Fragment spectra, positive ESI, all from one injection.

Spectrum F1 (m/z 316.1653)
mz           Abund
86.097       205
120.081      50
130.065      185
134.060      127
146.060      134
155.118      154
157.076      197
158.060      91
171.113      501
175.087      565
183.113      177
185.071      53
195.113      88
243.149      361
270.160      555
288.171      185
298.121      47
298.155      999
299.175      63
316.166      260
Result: C17H21N3O3, [M+H]+, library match (level 2). SMILES CC(C)CC1NC(=O)C2CC3(O)c4ccccc4NC3N2C1=O Isomers are not excluded. Retention 511 s.
Fragment ions: 86.097 C5H12N+ | 120.081 C8H10N+ (C9H12N2O3 lost) | 130.065 C9H8N+ (C8H14N2O3 lost) | 134.060 C8H8NO+ (C9H14N2O2 lost) | 146.060 C9H8NO+ (C8H14N2O2 lost) | 155.118 C8H15N2O+ (C9H7NO2 lost) | 157.076 C10H9N2+ (C7H13NO3 lost) | 158.060 C10H8NO+ (C7H14N2O2 lost) | 171.113 C8H15N2O2+ (C9H7NO lost) | 175.087 C10H11N2O+ (C7H11NO2 lost) | 183.113 C9H15N2O2+ (C8H7NO lost) | 185.071 C11H9N2O+ (C6H13NO2 lost) | 195.113 C10H15N2O2+ (C7H7NO lost) | 243.149 C15H19N2O+ (C2H3NO2 lost) | 270.160 C16H20N3O+ (CH2O2 lost) | 288.171 C16H22N3O2+ (CO lost) | 298.155 C17H20N3O2+ (H2O lost) | 316.166 precursor

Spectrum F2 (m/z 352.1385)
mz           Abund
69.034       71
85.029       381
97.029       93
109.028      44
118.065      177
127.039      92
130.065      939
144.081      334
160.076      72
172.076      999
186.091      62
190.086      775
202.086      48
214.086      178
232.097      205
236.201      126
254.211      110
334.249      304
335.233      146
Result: Likely formula C17H21NO7 ([M+H]+, ion C17H22NO7+). Confidence 0.98. Retention 512 s.
Ranked candidates for C17H21NO7 [M+H]+: O=C(CO)Cc1cn(C2OC(CO)C(O)C(O)C2O)c2ccccc12 (in silico) 7% | methyl 1-(1-b-Glucopyranosyl)-1H-indole-3-acetate, COC(=O)Cc1cn(C2OC(CO)C(O)C(O)C2O)c2ccccc12 7% | O=C(O)CCc1cn(C2OC(CO)C(O)C(O)C2O)c2ccccc12 (in silico) 6% | other 80%
Fragment ions: 69.034 C4H5O+ | 85.029 C4H5O2+ | 97.029 C5H5O2+ | 109.028 C6H5O2+ | 118.065 C8H8N+ | 127.039 C6H7O3+ | 130.065 C9H8N+ | 144.081 C10H10N+ | 160.076 C10H10NO+ (C7H12O6 lost) | 172.076 C11H10NO+ (C6H12O6 lost) | 186.091 C12H12NO+ (C5H10O6 lost) | 190.086 C11H12NO2+ (C6H10O5 lost) | 202.086 C12H12NO2+ (C5H10O5 lost) | 214.086 C13H12NO2+ (C4H10O5 lost) | 232.097 C13H14NO3+ (C4H8O4 lost)

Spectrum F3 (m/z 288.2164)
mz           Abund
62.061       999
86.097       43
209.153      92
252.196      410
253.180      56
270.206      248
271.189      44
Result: Ion formula C15H30NO4+; adduct and structure open. Confidence 1.00. Retention 512 s.
Fragment ions: 62.061 C2H8NO+ | 86.097 C5H12N+ | 252.196 C15H26NO2+ (2 H2O lost) | 253.180 C15H25O3+ (H2O + NH3 lost)

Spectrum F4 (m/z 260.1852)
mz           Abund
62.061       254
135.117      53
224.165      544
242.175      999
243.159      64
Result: Ion formula C13H26NO4+; adduct and structure open. Confidence 1.00. Retention 513 s.
Fragment ions: 62.061 C2H8NO+ (C11H18O3 lost) | 135.117 C10H15+ (C3H11NO4 lost) | 224.165 C13H22NO2+ (2 H2O lost) | 242.175 C13H24NO3+ (H2O lost)

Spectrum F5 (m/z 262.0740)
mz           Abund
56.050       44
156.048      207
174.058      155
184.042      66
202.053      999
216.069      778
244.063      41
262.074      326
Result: Likely formula C10H15NO5S ([M+H]+, ion C10H16NO5S+). Confidence 0.70. Retention 513 s.
Fragment ions: 56.050 C3H6N+ | 156.048 C7H10NOS+ (C3H6O4 lost) | 174.058 C7H12NO2S+ (C3H4O3 lost) | 184.042 C8H10NO2S+ (C2H6O3 lost) | 202.053 C8H12NO3S+ (C2H4O2 lost) | 216.069 C9H14NO3S+ (CH2O2 lost) | 262.074 precursor

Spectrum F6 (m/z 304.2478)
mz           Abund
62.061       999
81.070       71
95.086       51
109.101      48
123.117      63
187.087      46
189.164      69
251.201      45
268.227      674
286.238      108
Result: Likely formula C16H33NO4 ([M+H]+, ion C16H34NO4+). Confidence 0.98. Retention 514 s.
Fragment ions: 62.061 C2H8NO+ | 81.070 C6H9+ | 95.086 C7H11+ | 109.101 C8H13+ (C8H21NO4 lost) | 123.117 C9H15+ (C7H19NO4 lost) | 189.164 C14H21+ (C2H13NO4 lost) | 251.201 C16H27O2+ (2 H2O + NH3 lost) | 268.227 C16H30NO2+ (2 H2O lost) | 286.238 C16H32NO3+ (H2O lost)

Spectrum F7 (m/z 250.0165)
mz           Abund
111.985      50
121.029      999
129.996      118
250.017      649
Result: Likely formula C11H7NO4S ([M+H]+, ion C11H8NO4S+). Confidence 0.99. Retention 515 s.
Ranked candidates for C11H7NO4S [M+H]+: O=C(O)c1csc(C(=O)c2ccc(O)cc2)n1 (in silico) 8% | O=C(O)c1csc(C(=O)c2ccccc2O)n1 (in silico) 4% | other 88%
Fragment ions: 111.985 C4H2NOS+ (C7H6O3 lost) | 121.029 C7H5O2+ (C4H3NO2S lost) | 129.996 C4H4NO2S+ (C7H4O2 lost) | 250.017 precursor

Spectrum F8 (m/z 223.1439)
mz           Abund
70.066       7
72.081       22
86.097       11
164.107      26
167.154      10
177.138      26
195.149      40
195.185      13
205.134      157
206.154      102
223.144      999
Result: Ion formula C12H19N2O2+; adduct and structure open. Confidence 0.94. Retention 515 s.
Fragment ions: 70.066 C4H8N+ (C8H11NO2 lost) | 72.081 C4H10N+ (C8H9NO2 lost) | 86.097 C5H12N+ (C7H7NO2 lost) | 164.107 C10H14NO+ (C2H5NO lost) | 167.154 C10H19N2+ (C2O2 lost) | 195.149 C11H19N2O+ (CO lost) | 205.134 C12H17N2O+ (H2O lost) | 223.144 precursor

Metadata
Sample origin: Caenorhabditis elegans
MS platform: Q Exactive HF
Run details: material: spent medium (exo-metabolome); genotype: wild type (N2); method: MS2 acquisition: top5
Project: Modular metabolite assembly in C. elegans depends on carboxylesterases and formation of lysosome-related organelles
